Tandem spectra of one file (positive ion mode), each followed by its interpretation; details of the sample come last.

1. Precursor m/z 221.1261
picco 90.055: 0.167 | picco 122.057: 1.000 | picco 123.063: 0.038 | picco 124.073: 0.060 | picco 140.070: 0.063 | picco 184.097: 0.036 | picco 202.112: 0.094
Ion formula C10H18N2NaO2+; adduct and structure open. (p = 0.92). Observed at 0.5 min.
Annotated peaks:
  m/z 140.070 C7H10NO2+ loss of C3H8NNa
  m/z 124.073 C5H11NNaO+ loss of C5H7NO
  m/z 122.057 C5H9NNaO+ loss of C5H9NO
  m/z 90.055 C3H8NO2+

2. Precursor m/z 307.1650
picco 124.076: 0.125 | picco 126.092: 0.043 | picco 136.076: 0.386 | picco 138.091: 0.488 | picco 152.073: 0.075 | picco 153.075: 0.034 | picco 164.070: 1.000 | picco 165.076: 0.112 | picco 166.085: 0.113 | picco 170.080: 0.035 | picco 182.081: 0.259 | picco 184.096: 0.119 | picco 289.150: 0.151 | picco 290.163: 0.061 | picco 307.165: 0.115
Ion formula C16H23N2O4+; adduct and structure open. (p = 0.99). Observed at 2.9 min.
Annotated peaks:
  m/z 307.165 C16H23N2O4+ (precursor)
  m/z 184.096 C9H14NO3+
  m/z 182.081 C9H12NO3+
  m/z 164.070 C9H10NO2+
  m/z 138.091 C8H12NO+
  m/z 136.076 C8H10NO+
  m/z 126.092 C7H12NO+
  m/z 124.076 C7H10NO+

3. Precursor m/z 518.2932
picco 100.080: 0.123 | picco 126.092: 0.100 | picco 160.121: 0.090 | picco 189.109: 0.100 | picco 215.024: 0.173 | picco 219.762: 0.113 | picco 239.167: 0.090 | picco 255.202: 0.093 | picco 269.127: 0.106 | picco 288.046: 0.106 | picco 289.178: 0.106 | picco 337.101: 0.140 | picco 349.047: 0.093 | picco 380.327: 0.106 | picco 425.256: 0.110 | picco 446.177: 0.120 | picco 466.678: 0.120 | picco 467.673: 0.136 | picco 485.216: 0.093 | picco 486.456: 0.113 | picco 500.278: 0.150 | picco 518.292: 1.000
Ion formula C27H45NNaO5S+; adduct and structure open. Another ion of the same compound would help confirm this. (p = 0.91). Observed at 3.8 min.
Annotated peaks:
  m/z 518.292 C27H45NNaO5S+ (precursor)
  m/z 500.278 C27H43NNaO4S+ loss of H2O
  m/z 380.327 C25H43NNa+
  m/z 289.178 C16H26NaO3+
  m/z 126.092 C7H12NO+

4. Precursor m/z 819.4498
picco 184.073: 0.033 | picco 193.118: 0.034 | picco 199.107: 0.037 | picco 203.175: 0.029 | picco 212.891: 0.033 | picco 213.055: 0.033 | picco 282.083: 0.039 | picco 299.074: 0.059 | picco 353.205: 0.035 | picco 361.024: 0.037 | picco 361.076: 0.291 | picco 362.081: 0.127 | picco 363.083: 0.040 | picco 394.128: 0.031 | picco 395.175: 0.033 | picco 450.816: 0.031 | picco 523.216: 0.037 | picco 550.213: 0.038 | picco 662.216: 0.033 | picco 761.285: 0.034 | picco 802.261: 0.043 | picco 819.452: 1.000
Ion formula C42H68NaO14+; adduct and structure open. (p = 0.90). Observed at 5.1 min.
Annotated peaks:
  m/z 819.452 C42H68NaO14+ (precursor)
  m/z 299.074 C11H16NaO8+
  m/z 213.055 C13H9O3+
Possible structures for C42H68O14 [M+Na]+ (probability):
  0.39 Soyasaponin III, CC1(C)CC(O)C2(C)CCC3(C)C(=CCC4C5(C)CCC(OC6OC(C(=O)O)C(O)C(O)C6OC6OC(CO)C(O)C(O)C6O)C(C)(CO)C5CCC43C)C2C1
  0.05 CC1(C)CC2C3=CCC4C5(C)CCC(OC6OC(C(=O)O)C(O)C(O)C6OC6OC(CO)C(O)C(O)C6O)C(C)(CO)C5CCC4(C)C3(C)CCC2(C)CC1O
  0.56 none of these

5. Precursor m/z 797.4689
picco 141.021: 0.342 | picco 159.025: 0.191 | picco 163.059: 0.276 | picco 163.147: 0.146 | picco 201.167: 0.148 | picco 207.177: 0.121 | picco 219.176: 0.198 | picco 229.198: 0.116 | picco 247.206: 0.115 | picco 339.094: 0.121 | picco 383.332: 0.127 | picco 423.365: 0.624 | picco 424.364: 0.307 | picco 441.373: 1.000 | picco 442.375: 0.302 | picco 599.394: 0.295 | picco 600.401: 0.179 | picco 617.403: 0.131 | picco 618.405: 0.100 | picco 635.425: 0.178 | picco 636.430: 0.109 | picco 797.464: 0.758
Ion formula C42H69O14+; adduct and structure open. (p = 0.95). Observed at 5.1 min.
Annotated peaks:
  m/z 797.464 C42H69O14+ (precursor)
  m/z 617.403 C36H57O8+
  m/z 599.394 C36H55O7+
  m/z 441.373 C30H49O2+
  m/z 423.365 C30H47O+
  m/z 383.332 C27H43O+
  m/z 339.094 C12H19O11+
  m/z 247.206 C17H27O+
  m/z 219.176 C15H23O+
  m/z 163.147 C12H19+
  m/z 163.059 C6H11O5+

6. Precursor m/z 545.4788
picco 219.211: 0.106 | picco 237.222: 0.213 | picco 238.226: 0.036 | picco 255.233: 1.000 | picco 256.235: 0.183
Ion formula C32H65O6+; adduct and structure open. Likely class: Fatty Acyls. (p = 0.99). Observed at 5.7 min.
Annotated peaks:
  m/z 255.233 C16H31O2+
  m/z 237.222 C16H29O+
  m/z 219.211 C16H27+

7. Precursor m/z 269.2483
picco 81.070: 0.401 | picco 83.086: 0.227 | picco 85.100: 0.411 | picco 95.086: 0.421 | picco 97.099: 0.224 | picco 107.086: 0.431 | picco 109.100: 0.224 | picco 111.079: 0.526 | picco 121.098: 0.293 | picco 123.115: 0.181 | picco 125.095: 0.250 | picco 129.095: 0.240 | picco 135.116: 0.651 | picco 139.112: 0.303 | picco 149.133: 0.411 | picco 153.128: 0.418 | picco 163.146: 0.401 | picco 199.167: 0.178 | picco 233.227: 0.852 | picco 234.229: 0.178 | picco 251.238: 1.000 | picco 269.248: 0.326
Ion formula C17H33O2+; adduct and structure open. (p = 0.99). Observed at 6.0 min.
Annotated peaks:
  m/z 269.248 C17H33O2+ (precursor)
  m/z 251.238 C17H31O+ loss of H2O
  m/z 233.227 C17H29+ loss of 2 H2O
  m/z 153.128 C10H17O+
  m/z 139.112 C9H15O+
  m/z 135.116 C10H15+
  m/z 125.095 C8H13O+
  m/z 109.100 C8H13+
  m/z 107.086 C8H11+
  m/z 95.086 C7H11+
  m/z 85.100 C6H13+
  m/z 83.086 C6H11+
  m/z 81.070 C6H9+

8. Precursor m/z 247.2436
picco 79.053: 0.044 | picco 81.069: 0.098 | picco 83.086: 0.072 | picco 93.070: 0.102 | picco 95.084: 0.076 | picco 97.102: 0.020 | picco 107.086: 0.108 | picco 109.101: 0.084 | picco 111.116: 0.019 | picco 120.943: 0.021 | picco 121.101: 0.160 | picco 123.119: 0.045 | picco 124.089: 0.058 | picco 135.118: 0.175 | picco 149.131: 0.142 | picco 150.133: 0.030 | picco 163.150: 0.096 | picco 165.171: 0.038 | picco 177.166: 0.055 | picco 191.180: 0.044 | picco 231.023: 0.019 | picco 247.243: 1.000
Ion formula C18H31+; adduct and structure open. (p = 1.00). Observed at 6.4 min.
Annotated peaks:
  m/z 247.243 C18H31+ (precursor)
  m/z 191.180 C14H23+ loss of C4H8
  m/z 135.118 C10H15+
  m/z 121.101 C9H13+
  m/z 111.116 C8H15+
  m/z 109.101 C8H13+
  m/z 107.086 C8H11+
  m/z 97.102 C7H13+
  m/z 93.070 C7H9+
  m/z 83.086 C6H11+
  m/z 81.069 C6H9+
  m/z 79.053 C6H7+

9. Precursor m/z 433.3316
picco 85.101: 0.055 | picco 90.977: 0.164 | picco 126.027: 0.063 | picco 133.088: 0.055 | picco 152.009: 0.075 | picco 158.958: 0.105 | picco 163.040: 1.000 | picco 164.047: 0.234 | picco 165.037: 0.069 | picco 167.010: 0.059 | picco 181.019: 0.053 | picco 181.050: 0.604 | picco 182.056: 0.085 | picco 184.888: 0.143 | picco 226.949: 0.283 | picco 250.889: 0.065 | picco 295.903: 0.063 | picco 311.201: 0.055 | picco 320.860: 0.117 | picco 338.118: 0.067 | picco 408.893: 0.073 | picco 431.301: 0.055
Ion formula C27H45O4+; adduct and structure open. (p = 0.91). Observed at 8.6 min.
Annotated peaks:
  m/z 181.050 C9H9O4+
  m/z 163.040 C9H7O3+
  m/z 85.101 C6H13+

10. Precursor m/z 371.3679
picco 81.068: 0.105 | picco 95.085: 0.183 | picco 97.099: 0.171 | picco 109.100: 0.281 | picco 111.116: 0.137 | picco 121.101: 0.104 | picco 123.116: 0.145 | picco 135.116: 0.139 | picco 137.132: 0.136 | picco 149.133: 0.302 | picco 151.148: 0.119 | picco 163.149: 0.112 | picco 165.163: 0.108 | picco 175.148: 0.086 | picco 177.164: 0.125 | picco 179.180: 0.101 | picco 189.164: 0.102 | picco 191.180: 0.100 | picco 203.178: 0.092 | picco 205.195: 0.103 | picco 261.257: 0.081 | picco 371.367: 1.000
Ion formula C27H47+; adduct and structure open. Likely class: Steroids and steroid derivatives. (p = 1.00). Observed at 9.7 min.
Annotated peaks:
  m/z 371.367 C27H47+ (precursor)
  m/z 261.257 C19H33+
  m/z 205.195 C15H25+
  m/z 203.178 C15H23+
  m/z 191.180 C14H23+
  m/z 189.164 C14H21+
  m/z 179.180 C13H23+
  m/z 177.164 C13H21+
  m/z 175.148 C13H19+
  m/z 165.163 C12H21+
  m/z 163.149 C12H19+
  m/z 151.148 C11H19+
  m/z 149.133 C11H17+
  m/z 137.132 C10H17+
  m/z 123.116 C9H15+
  m/z 121.101 C9H13+
  m/z 111.116 C8H15+
  m/z 109.100 C8H13+
  m/z 95.085 C7H11+

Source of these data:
Sample origin: Homo sapiens
Mass spectrometer: impact
Preparation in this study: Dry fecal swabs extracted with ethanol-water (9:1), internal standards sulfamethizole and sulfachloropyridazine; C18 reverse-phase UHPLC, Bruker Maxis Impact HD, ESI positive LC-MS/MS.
Sample metadata: clinical group: healthy; method: C18 reverse phase, ESI positive, Maxis Impact HD; time: day 18; extract: ethanol-water (9:1); material: feces
Data set: Malawi Legume Study
Keywords: Stool, metabolomics
Repository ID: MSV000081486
